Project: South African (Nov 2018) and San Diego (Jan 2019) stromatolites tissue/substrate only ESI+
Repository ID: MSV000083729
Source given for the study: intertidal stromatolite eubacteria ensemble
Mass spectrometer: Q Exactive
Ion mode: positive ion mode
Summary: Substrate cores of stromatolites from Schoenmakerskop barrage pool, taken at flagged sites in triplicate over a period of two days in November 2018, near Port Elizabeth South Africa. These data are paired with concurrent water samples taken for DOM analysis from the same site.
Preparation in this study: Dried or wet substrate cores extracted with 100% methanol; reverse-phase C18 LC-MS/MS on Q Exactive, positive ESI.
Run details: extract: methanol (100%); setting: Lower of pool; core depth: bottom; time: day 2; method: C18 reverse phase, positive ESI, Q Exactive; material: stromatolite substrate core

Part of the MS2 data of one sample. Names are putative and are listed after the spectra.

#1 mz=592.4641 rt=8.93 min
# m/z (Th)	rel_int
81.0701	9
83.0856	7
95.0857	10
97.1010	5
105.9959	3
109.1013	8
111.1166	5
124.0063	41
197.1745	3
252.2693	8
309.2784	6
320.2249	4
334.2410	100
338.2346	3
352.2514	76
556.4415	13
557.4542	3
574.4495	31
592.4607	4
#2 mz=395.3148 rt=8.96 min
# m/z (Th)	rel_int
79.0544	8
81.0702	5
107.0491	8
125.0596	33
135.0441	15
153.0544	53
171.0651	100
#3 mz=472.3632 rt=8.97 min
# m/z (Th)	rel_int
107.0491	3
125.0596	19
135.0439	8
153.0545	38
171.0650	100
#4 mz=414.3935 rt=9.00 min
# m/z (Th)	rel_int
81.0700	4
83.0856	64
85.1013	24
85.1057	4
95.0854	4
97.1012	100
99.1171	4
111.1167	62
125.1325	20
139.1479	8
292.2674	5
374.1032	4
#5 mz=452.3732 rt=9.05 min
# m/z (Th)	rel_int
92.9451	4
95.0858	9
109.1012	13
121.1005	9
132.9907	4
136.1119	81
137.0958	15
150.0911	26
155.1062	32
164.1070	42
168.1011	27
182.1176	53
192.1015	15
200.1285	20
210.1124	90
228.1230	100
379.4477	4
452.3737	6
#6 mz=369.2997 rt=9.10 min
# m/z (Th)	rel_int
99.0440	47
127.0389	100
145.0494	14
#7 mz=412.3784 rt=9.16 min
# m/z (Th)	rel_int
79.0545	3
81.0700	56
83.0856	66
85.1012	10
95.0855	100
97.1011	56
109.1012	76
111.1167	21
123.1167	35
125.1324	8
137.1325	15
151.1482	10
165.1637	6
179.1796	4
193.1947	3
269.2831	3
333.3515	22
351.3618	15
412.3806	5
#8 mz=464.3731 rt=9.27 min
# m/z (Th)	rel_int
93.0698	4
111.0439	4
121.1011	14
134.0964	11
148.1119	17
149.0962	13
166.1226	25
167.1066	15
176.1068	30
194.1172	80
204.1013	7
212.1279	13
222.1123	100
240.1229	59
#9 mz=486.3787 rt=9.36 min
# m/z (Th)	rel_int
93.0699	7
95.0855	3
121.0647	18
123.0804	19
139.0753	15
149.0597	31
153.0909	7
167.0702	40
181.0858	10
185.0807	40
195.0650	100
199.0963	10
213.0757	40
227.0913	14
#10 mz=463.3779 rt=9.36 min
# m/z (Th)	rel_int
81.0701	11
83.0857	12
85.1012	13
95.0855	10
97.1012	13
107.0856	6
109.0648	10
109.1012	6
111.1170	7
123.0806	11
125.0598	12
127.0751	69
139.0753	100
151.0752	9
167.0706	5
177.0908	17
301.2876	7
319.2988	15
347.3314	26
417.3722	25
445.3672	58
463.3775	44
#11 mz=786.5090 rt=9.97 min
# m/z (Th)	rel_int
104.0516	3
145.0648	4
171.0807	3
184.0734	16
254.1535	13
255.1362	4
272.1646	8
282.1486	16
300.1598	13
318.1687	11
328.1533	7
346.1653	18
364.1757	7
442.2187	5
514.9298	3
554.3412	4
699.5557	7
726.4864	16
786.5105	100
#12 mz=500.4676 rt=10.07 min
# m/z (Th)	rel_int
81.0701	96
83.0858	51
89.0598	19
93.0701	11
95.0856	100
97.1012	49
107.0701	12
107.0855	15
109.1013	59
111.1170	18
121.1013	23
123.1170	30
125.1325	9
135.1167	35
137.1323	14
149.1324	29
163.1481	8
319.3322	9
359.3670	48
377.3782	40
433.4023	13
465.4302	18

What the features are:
1 (592.4641): Ion C32H66NO6S+, likely [M+H]+ of C32H65NO6S; structure open. Class: Fatty Acyls.
Annotated peaks: 81.0701: C6H9+; 83.0856: C6H11+; 95.0857: C7H11+; 97.1010: C7H13+; 109.1013: C8H13+; 111.1166: C8H15+; 124.0063: C2H6NO3S+; 252.2693: C17H34N+; 309.2784: C20H37O2+; 334.2410: C17H36NO3S+; 352.2514: C17H38NO4S+; 556.4415: C32H62NO4S+ loss of 2 H2O; 574.4495: C32H64NO5S+ loss of H2O; 592.4607: precursor
Chance of each structure for C32H65NO6S [M+H]+: 0.19 CC(C)CCCCCCCCCCCC(O)C(CS(=O)(=O)O)NC(=O)C(O)CCCCCCCCCCC(C)C; 0.03 CCCCCCCCCCCCCCC(O)C(CS(=O)(=O)O)NC(=O)C(O)CCCCCCCCCCCCC; 0.78 not listed
2 (395.3148): Ion C24H43O4+, likely [M+H]+ of C24H42O4; structure open.
Annotated peaks: 79.0544: C6H7+; 81.0702: C6H9+; 107.0491: C7H7O+; 125.0596: C7H9O2+; 135.0441: C8H7O2+; 153.0544: C8H9O3+; 171.0651: C8H11O4+
3 (472.3632): Ion C26H50NO6+, likely [M+NH4]+ of C26H46O6; structure open.
Annotated peaks: 125.0596: C7H9O2+; 135.0439: C8H7O2+; 153.0545: C8H9O3+; 171.0650: C8H11O4+
4 (414.3935): The ion is C25H52NO3+.
Annotated peaks: 83.0856: C6H11+; 85.1013: C6H13+; 95.0854: C7H11+; 97.1012: C7H13+; 99.1171: C7H15+; 111.1167: C8H15+; 125.1325: C9H17+; 139.1479: C10H19+
5 (452.3732): Best ion formula, uncertain: C27H50NO4+. Class: Fatty Acyls.
Annotated peaks: 95.0858: C7H11+; 109.1012: C8H13+; 121.1005: C9H13+; 136.1119: C9H14N+; 137.0958: C9H13O+; 150.0911: C9H12NO+; 155.1062: C9H15O2+; 164.1070: C10H14NO+; 168.1011: C9H14NO2+; 182.1176: C10H16NO2+; 192.1015: C11H14NO2+; 200.1285: C10H18NO3+; 210.1124: C11H16NO3+; 228.1230: C11H18NO4+; 452.3737: precursor
6 (369.2997): Ion C22H41O4+, likely [M+H]+ of C22H40O4; structure open. Class: Fatty Acyls.
Annotated peaks: 99.0440: C5H7O2+; 127.0389: C6H7O3+; 145.0494: C6H9O4+
7 (412.3784): The ion is C25H50NO3+. Class: Fatty Acyls.
Annotated peaks: 81.0700: C6H9+; 83.0856: C6H11+; 85.1012: C6H13+; 95.0855: C7H11+; 97.1011: C7H13+; 109.1012: C8H13+; 111.1167: C8H15+; 123.1167: C9H15+; 125.1324: C9H17+; 137.1325: C10H17+; 151.1482: C11H19+; 165.1637: C12H21+; 179.1796: C13H23+; 333.3515: C24H45+ loss of CH5NO3; 351.3618: C24H47O+ loss of CH3NO2; 412.3806: precursor
8 (464.3731): The ion is C28H50NO4+. Class: Fatty Acyls.
Annotated peaks: 121.1011: C9H13+; 134.0964: C9H12N+; 148.1119: C10H14N+; 149.0962: C10H13O+; 166.1226: C10H16NO+; 167.1066: C10H15O2+; 176.1068: C11H14NO+; 194.1172: C11H16NO2+; 204.1013: C12H14NO2+; 212.1279: C11H18NO3+; 222.1123: C12H16NO3+; 240.1229: C12H18NO4+
9 (486.3787): Ion C27H52NO6+, likely [M+NH4]+ of C27H48O6; structure open.
Annotated peaks: 93.0699: C7H9+; 121.0647: C8H9O+; 123.0804: C8H11O+; 139.0753: C8H11O2+; 149.0597: C9H9O2+; 153.0909: C9H13O2+; 167.0702: C9H11O3+; 181.0858: C10H13O3+; 185.0807: C9H13O4+; 195.0650: C10H11O4+; 199.0963: C10H15O4+; 213.0757: C10H13O5+; 227.0913: C11H15O5+
10 (463.3779): The ion is C29H51O4+.
Annotated peaks: 81.0701: C6H9+; 83.0857: C6H11+; 85.1012: C6H13+; 95.0855: C7H11+; 97.1012: C7H13+; 107.0856: C8H11+; 109.0648: C7H9O+; 109.1012: C8H13+; 111.1170: C8H15+; 123.0806: C8H11O+; 125.0598: C7H9O2+; 127.0751: C7H11O2+; 139.0753: C8H11O2+; 151.0752: C9H11O2+; 167.0706: C9H11O3+; 177.0908: C11H13O2+; 301.2876: C22H37+; 319.2988: C22H39O+; 347.3314: C24H43O+; 417.3722: C28H49O2+ loss of CH2O2; 445.3672: C29H49O3+ loss of H2O; 463.3775: precursor
11 (786.5090): Formula only (level 4): ion C45H73NO8P+; adduct uncertain.
Annotated peaks: 145.0648: C10H9O+; 171.0807: C12H11O+; 184.0734: C5H15NO4P+; 254.1535: C17H20NO+; 255.1362: C10H24O5P+; 272.1646: C17H22NO2+; 282.1486: C18H20NO2+; 300.1598: C18H22NO3+; 346.1653: C19H24NO5+; 554.3412: C33H49NO4P+; 726.4864: C43H69NO6P+ loss of C2H4O2; 786.5105: precursor
12 (500.4676): Ion C30H62NO4+, likely [M+NH4]+ of C30H58O4; structure open. Class: Glycerolipids.
Annotated peaks: 81.0701: C6H9+; 83.0858: C6H11+; 93.0701: C7H9+; 95.0856: C7H11+; 97.1012: C7H13+; 107.0701: C4H11O3+; 107.0855: C8H11+; 109.1013: C8H13+; 111.1170: C8H15+; 121.1013: C9H13+; 123.1170: C9H15+; 125.1325: C9H17+; 135.1167: C10H15+; 137.1323: C10H17+; 149.1324: C11H17+; 163.1481: C12H19+; 433.4023: C29H53O2+ loss of CH9NO2; 465.4302: C30H57O3+ loss of H2O + NH3
